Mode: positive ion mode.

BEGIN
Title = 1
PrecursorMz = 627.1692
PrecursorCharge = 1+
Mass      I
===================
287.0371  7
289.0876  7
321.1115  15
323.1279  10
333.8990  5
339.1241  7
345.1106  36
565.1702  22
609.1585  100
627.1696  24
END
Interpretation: Ion C29H32NaO14+, likely [M+Na]+ of C29H32O14; structure open. (p = 0.90). tR 5.5 min.
Structure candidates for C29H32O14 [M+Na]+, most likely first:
  0.24 CC(C)Cc1c2c(cc3c1OC1c4cc(OOC5C(O)OC(COC(=O)CC(=O)O)C(O)C5O)ccc4OCC31)OCO2
  0.76 something else
Peak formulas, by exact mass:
  627.1696 = C29H32NaO14+ (precursor)
  609.1585 = C29H30NaO13+ loss of H2O
  565.1702 = C28H30NaO11+ loss of CH2O3
  345.1106 = C20H18NaO4+
  339.1241 = C20H19O5+
  323.1279 = C20H19O4+
  321.1115 = C18H18NaO4+
  287.0371 = C9H12NaO9+

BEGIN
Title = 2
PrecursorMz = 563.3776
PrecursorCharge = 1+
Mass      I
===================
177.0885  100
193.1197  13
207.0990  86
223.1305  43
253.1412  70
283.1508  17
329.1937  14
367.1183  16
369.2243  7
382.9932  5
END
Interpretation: Not annotated. tR 5.5 min.

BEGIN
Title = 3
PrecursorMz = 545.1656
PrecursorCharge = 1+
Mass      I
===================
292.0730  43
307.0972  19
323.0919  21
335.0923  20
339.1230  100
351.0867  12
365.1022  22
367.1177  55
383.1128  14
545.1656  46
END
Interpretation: Best ion formula, uncertain: C27H29O12+. (p = 0.75). tR 5.6 min.
Peak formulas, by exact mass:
  545.1656 = C27H29O12+ (precursor)
  383.1128 = C21H19O7+
  367.1177 = C21H19O6+
  365.1022 = C21H17O6+
  351.0867 = C20H15O6+
  339.1230 = C20H19O5+
  335.0923 = C20H15O5+
  323.0919 = C19H15O5+
  307.0972 = C19H15O4+
  292.0730 = C18H12O4+•

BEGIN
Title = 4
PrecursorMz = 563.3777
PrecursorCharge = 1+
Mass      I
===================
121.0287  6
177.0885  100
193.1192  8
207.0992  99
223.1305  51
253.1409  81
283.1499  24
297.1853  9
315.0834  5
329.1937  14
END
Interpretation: No annotation. tR 5.6 min.

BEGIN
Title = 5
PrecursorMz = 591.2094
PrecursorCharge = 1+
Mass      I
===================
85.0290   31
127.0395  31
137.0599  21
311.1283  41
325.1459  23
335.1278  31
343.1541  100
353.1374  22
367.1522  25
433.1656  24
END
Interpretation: Ion C29H35O13+, likely [M+H]+ of C29H34O13; structure open. (p = 0.94). tR 5.6 min.
Peak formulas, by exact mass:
  433.1656 = C26H25O6+
  343.1541 = C20H23O5+
  335.1278 = C21H19O4+
  311.1283 = C19H19O4+
  137.0599 = C8H9O2+
  127.0395 = C6H7O3+
  85.0290 = C4H5O2+

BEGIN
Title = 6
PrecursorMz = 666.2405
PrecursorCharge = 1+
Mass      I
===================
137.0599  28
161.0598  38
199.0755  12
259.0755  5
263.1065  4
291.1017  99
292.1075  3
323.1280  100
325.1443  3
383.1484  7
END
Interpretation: Ion C31H40NO15+, likely [M+NH4]+ of C31H36O15; structure open. Likely class: 2-arylbenzofuran flavonoids. (p = 0.96). tR 5.6 min.
Structure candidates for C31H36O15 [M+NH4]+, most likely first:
  0.14 COc1cc(C2Oc3c(OC)cc(C=CCOC4OC(COC(=O)CC(=O)O)C(O)C(O)C4O)cc3C2COC(C)=O)ccc1O (in silico)
  0.86 something else
Peak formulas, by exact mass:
  383.1484 = C22H23O6+
  323.1280 = C20H19O4+
  291.1017 = C19H15O3+
  259.0755 = C18H11O2+
  199.0755 = C13H11O2+
  161.0598 = C10H9O2+
  137.0599 = C8H9O2+

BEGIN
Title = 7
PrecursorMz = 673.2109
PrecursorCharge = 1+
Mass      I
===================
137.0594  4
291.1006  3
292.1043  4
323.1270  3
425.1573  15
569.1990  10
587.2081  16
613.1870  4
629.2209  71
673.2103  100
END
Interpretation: Ion C31H38NaO15+, likely [M+Na]+ of C31H38O15; structure open. (p = 0.96). tR 5.6 min.
Peak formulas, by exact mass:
  673.2103 = C31H38NaO15+ (precursor)
  629.2209 = C30H38NaO13+ loss of CO2
  569.1990 = C28H34NaO11+
  425.1573 = C22H26NaO7+
  323.1270 = C18H20NaO4+
  291.1006 = C17H16NaO3+
  137.0594 = C8H9O2+

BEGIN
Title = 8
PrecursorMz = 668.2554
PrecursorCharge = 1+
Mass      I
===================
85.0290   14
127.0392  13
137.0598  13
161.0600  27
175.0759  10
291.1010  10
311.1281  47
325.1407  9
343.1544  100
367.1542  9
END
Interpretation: Ion C31H42NO15+, likely [M+NH4]+ of C31H38O15; structure open. (p = 0.95). tR 5.6 min.
Peak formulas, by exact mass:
  367.1542 = C22H23O5+
  343.1544 = C20H23O5+
  311.1281 = C19H19O4+
  175.0759 = C11H11O2+
  161.0600 = C10H9O2+
  137.0598 = C8H9O2+
  127.0392 = C6H7O3+
  85.0290 = C4H5O2+

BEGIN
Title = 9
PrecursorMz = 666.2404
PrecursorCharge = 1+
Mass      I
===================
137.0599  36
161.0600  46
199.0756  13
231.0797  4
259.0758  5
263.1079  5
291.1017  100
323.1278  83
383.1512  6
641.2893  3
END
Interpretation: Ion C31H40NO15+, likely [M+NH4]+ of C31H36O15; structure open. Likely class: 2-arylbenzofuran flavonoids. (p = 0.96). tR 5.7 min.
Structure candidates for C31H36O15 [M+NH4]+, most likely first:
  0.14 COc1cc(C2Oc3c(OC)cc(C=CCOC4OC(COC(=O)CC(=O)O)C(O)C(O)C4O)cc3C2COC(C)=O)ccc1O (in silico)
  0.86 something else
Peak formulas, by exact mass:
  323.1278 = C20H19O4+
  291.1017 = C19H15O3+
  263.1079 = C18H15O2+
  259.0758 = C18H11O2+
  199.0756 = C13H11O2+
  161.0600 = C10H9O2+
  137.0599 = C8H9O2+

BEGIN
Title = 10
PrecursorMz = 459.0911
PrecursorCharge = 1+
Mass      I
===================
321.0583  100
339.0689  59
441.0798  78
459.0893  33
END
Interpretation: Ion C20H20NaO11+, likely [M+Na]+ of C20H20O11; structure open. (p = 0.99). tR 5.7 min.
Peak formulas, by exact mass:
  459.0893 = C20H20NaO11+ (precursor)
  441.0798 = C20H18NaO10+ loss of H2O
  339.0689 = C13H16NaO9+
  321.0583 = C13H14NaO8+

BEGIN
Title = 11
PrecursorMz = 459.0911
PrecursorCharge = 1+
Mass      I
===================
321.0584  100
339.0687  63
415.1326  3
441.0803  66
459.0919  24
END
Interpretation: Ion C20H20NaO11+, likely [M+Na]+ of C20H20O11; structure open. (p = 0.99). tR 5.7 min.
Peak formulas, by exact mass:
  459.0919 = C20H20NaO11+ (precursor)
  441.0803 = C20H18NaO10+ loss of H2O
  339.0687 = C13H16NaO9+
  321.0584 = C13H14NaO8+

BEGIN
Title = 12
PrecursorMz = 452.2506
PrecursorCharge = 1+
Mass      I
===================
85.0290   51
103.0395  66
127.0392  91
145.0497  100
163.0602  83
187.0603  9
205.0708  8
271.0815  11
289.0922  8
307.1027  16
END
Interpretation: Ion C20H38NO10+, likely [M+NH4]+ of C20H34O10; structure open. Likely class: Saccharolipids. (p = 0.99). tR 5.8 min.
Structure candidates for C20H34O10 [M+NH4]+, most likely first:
  0.16 C=CC(CCCCC)OC1OC(COC(=O)CC(C)(O)CC(=O)O)C(O)C(O)C1O (in silico)
  0.84 something else
Peak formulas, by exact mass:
  307.1027 = C12H19O9+
  205.0708 = C8H13O6+
  187.0603 = C8H11O5+
  163.0602 = C6H11O5+
  145.0497 = C6H9O4+
  127.0392 = C6H7O3+
  103.0395 = C4H7O3+
  85.0290 = C4H5O2+

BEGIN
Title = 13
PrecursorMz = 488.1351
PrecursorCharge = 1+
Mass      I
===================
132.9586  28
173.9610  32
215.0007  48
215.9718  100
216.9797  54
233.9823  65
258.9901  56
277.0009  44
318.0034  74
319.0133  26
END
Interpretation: Unknown. tR 5.8 min.

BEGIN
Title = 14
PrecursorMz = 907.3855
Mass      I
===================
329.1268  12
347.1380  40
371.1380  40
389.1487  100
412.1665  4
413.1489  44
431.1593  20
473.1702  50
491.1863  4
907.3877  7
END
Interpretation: Unknown. tR 5.8 min.

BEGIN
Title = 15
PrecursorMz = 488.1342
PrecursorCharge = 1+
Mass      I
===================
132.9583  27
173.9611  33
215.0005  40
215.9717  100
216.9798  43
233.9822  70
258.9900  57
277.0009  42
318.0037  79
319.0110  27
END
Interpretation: Unassigned. tR 5.8 min.

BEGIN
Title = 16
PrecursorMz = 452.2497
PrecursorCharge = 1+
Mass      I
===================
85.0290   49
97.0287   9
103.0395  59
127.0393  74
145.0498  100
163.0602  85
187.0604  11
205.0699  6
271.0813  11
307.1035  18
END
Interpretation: Ion C20H38NO10+, likely [M+NH4]+ of C20H34O10; structure open. Likely class: Saccharolipids. (p = 0.99). tR 5.8 min.
Structure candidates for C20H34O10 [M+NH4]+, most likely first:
  0.16 C=CC(CCCCC)OC1OC(COC(=O)CC(C)(O)CC(=O)O)C(O)C(O)C1O (in silico)
  0.84 something else
Peak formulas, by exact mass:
  307.1035 = C12H19O9+
  187.0604 = C8H11O5+
  163.0602 = C6H11O5+
  145.0498 = C6H9O4+
  127.0393 = C6H7O3+
  103.0395 = C4H7O3+
  97.0287 = C5H5O2+
  85.0290 = C4H5O2+

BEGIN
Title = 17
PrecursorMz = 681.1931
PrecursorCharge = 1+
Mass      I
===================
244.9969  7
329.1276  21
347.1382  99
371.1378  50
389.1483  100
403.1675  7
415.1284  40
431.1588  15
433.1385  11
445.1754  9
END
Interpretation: Unassigned. tR 5.8 min.

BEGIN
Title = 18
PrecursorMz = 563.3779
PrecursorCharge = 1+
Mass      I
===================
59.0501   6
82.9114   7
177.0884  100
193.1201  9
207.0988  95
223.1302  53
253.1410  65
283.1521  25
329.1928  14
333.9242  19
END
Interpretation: No confident match or formula. tR 5.9 min.

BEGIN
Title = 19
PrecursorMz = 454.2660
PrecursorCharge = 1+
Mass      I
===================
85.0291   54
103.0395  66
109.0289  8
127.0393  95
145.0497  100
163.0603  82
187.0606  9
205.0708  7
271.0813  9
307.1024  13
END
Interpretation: Ion C20H40NO10+, likely [M+NH4]+ of C20H36O10; structure open. Likely class: Saccharolipids. (p = 0.99). tR 6.0 min.
Structure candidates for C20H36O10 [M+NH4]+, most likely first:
  0.16 CCCCCC(CC)OC1OC(COC(=O)CC(C)(O)CC(=O)O)C(O)C(O)C1O
  0.03 CCCCCCCCOC1OC(COC(=O)CC(C)(O)CC(=O)O)C(O)C(O)C1O (in silico)
  0.81 something else
Peak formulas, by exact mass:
  205.0708 = C8H13O6+
  187.0606 = C8H11O5+
  163.0603 = C6H11O5+
  145.0497 = C6H9O4+
  127.0393 = C6H7O3+
  109.0289 = C6H5O2+
  103.0395 = C4H7O3+
  85.0291 = C4H5O2+

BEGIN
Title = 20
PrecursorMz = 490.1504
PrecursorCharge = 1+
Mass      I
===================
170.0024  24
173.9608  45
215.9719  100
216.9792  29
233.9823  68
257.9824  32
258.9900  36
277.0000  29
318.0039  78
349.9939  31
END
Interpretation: No confident match or formula. tR 6.0 min.

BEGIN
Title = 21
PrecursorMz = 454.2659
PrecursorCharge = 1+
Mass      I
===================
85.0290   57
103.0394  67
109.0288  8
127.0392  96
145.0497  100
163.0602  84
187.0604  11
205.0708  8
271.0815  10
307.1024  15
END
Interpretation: Ion C20H40NO10+, likely [M+NH4]+ of C20H36O10; structure open. Likely class: Saccharolipids. (p = 0.99). tR 6.0 min.
Structure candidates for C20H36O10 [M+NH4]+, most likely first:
  0.16 CCCCCC(CC)OC1OC(COC(=O)CC(C)(O)CC(=O)O)C(O)C(O)C1O
  0.03 CCCCCCCCOC1OC(COC(=O)CC(C)(O)CC(=O)O)C(O)C(O)C1O (in silico)
  0.81 something else
Peak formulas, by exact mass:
  205.0708 = C8H13O6+
  187.0604 = C8H11O5+
  163.0602 = C6H11O5+
  145.0497 = C6H9O4+
  127.0392 = C6H7O3+
  109.0288 = C6H5O2+
  103.0394 = C4H7O3+
  85.0290 = C4H5O2+

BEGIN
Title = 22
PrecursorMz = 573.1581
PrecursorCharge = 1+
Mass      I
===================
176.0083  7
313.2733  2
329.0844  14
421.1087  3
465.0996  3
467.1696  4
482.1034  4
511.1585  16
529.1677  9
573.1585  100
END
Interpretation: Ion C26H30NaO13+, likely [M+Na]+ of C26H30O13; structure open. (p = 0.99). tR 6.0 min.
Peak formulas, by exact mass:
  573.1585 = C26H30NaO13+ (precursor)
  529.1677 = C25H30NaO11+ loss of CO2
  511.1585 = C25H28NaO10+ loss of CH2O3
  482.1034 = C19H23NaO13+•
  467.1696 = C24H28NaO8+
  329.0844 = C12H18NaO9+
  176.0083 = C7H5NaO4+•

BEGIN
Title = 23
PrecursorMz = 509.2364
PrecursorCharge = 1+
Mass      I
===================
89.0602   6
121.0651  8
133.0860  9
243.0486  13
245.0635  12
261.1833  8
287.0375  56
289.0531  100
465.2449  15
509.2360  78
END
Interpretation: Ion C24H38NaO10+, likely [M+Na]+ of C24H38O10; structure open. (p = 0.96). tR 6.0 min.
Peak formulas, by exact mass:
  509.2360 = C24H38NaO10+ (precursor)
  289.0531 = C9H14NaO9+
  287.0375 = C9H12NaO9+
  261.1833 = C15H26NaO2+
  245.0635 = C8H14NaO7+
  243.0486 = C8H12NaO7+
  133.0860 = C6H13O3+
  121.0651 = C8H9O+
  89.0602 = C4H9O2+

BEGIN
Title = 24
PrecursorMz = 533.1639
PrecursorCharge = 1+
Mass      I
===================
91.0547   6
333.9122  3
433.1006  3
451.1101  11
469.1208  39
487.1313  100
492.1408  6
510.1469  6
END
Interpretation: Unknown. tR 6.0 min.

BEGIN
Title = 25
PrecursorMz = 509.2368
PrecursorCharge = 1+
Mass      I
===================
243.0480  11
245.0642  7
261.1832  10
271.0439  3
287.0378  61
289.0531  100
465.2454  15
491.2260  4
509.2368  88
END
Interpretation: Ion C24H38NaO10+, likely [M+Na]+ of C24H38O10; structure open. (p = 0.98). tR 6.0 min.
Peak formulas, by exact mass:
  509.2368 = C24H38NaO10+ (precursor)
  465.2454 = C23H38NaO8+ loss of CO2
  289.0531 = C9H14NaO9+
  287.0378 = C9H12NaO9+
  261.1832 = C15H26NaO2+
  245.0642 = C8H14NaO7+
  243.0480 = C8H12NaO7+

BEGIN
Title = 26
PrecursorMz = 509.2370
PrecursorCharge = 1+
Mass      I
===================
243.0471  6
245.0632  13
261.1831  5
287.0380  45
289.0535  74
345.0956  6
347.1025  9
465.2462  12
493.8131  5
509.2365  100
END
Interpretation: Ion C24H38NaO10+, likely [M+Na]+ of C24H38O10; structure open. (p = 0.96). tR 6.0 min.
Peak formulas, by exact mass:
  509.2365 = C24H38NaO10+ (precursor)
  465.2462 = C23H38NaO8+ loss of CO2
  289.0535 = C9H14NaO9+
  287.0380 = C9H12NaO9+
  261.1831 = C15H26NaO2+
  245.0632 = C8H14NaO7+
  243.0471 = C8H12NaO7+

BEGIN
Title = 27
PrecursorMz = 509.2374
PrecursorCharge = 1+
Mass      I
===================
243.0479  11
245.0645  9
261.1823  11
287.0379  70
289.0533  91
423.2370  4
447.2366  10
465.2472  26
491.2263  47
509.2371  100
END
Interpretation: Ion C24H38NaO10+, likely [M+Na]+ of C24H38O10; structure open. (p = 0.95). tR 6.1 min.
Peak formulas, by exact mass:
  509.2371 = C24H38NaO10+ (precursor)
  491.2263 = C24H36NaO9+ loss of H2O
  465.2472 = C23H38NaO8+ loss of CO2
  447.2366 = C23H36NaO7+ loss of CH2O3
  423.2370 = C21H36NaO7+ loss of C3H2O3
  289.0533 = C9H14NaO9+
  287.0379 = C9H12NaO9+
  261.1823 = C15H26NaO2+
  245.0645 = C8H14NaO7+
  243.0479 = C8H12NaO7+

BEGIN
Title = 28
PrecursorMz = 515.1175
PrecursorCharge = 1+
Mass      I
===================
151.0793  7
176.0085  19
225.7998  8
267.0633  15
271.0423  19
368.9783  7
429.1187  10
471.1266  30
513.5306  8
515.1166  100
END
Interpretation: Ion C23H24NaO12+, likely [M+Na]+ of C23H24O12; structure open. (p = 0.93). tR 6.1 min.
Peak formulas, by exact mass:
  515.1166 = C23H24NaO12+ (precursor)
  471.1266 = C22H24NaO10+ loss of CO2
  429.1187 = C22H21O9+ loss of CH3NaO3
  271.0423 = C9H12NaO8+
  267.0633 = C14H12NaO4+
  176.0085 = C7H5NaO4+•

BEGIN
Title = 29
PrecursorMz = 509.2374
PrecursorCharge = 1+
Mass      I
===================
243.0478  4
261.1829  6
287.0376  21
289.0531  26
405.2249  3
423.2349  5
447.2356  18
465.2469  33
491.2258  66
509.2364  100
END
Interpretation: Ion C24H38NaO10+, likely [M+Na]+ of C24H38O10; structure open. (p = 0.99). tR 6.1 min.
Peak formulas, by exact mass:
  509.2364 = C24H38NaO10+ (precursor)
  491.2258 = C24H36NaO9+ loss of H2O
  465.2469 = C23H38NaO8+ loss of CO2
  447.2356 = C23H36NaO7+ loss of CH2O3
  423.2349 = C21H36NaO7+ loss of C3H2O3
  405.2249 = C21H34NaO6+
  289.0531 = C9H14NaO9+
  287.0376 = C9H12NaO9+
  261.1829 = C15H26NaO2+
  243.0478 = C8H12NaO7+

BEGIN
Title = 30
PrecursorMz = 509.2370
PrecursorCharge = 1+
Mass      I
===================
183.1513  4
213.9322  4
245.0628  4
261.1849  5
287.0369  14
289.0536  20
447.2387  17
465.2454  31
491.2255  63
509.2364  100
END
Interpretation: Ion C24H38NaO10+, likely [M+Na]+ of C24H38O10; structure open. (p = 0.97). tR 6.1 min.
Peak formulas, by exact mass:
  509.2364 = C24H38NaO10+ (precursor)
  491.2255 = C24H36NaO9+ loss of H2O
  465.2454 = C23H38NaO8+ loss of CO2
  289.0536 = C9H14NaO9+
  261.1849 = C17H25O2+
  245.0628 = C8H14NaO7+

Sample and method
Organism or sample type: Mentha x piperita
Instrument: Orbitrap Fusion
Study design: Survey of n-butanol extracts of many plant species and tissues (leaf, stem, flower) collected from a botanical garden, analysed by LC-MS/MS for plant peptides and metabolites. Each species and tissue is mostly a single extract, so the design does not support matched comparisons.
Material: stem
Setting: botanical garden, adult live plants
Data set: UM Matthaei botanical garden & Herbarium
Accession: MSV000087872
